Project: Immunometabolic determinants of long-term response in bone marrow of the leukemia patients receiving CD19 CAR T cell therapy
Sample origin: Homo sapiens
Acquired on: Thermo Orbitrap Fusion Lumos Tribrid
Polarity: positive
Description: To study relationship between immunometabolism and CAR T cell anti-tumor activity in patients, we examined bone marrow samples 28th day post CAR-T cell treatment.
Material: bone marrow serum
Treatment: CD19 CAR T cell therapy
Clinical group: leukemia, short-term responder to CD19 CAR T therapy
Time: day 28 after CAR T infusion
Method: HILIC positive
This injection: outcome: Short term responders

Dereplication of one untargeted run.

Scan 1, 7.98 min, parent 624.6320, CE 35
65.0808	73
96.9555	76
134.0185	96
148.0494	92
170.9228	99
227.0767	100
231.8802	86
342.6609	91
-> Not annotated.

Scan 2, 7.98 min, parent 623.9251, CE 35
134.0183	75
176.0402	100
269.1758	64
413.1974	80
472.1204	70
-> Unknown.

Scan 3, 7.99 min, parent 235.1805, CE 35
58.0648	4
59.0682	2
86.0961	100	C5H12N+
87.0994	58
-> C14H23N2O+; most likely C14H22N2O as [M+H]+. No structure assigned. Class: Benzene and substituted derivatives.

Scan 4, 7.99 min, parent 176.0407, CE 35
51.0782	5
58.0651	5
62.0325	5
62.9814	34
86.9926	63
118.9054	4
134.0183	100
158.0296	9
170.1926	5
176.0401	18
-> Not annotated.

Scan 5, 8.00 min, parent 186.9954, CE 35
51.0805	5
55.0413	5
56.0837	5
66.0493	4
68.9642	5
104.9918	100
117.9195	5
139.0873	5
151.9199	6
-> Unknown.

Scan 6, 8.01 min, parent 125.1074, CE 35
41.0384	6	C3H5+
57.0696	27	C4H9+
61.0916	8
69.0444	51	C3H5N2+
80.0491	6	C5H6N+
83.0600	6	C4H7N2+
95.0601	8	C5H7N2+
109.0756	30	C6H9N2+
110.0834	27
125.1069	100	C7H13N2+ precursor
-> The ion is C7H13N2+.

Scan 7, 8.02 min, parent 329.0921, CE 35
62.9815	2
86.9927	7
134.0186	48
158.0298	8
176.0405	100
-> No annotation.

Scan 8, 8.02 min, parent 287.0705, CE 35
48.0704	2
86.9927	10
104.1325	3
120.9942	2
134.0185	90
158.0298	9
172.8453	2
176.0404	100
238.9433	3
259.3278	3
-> No annotation.
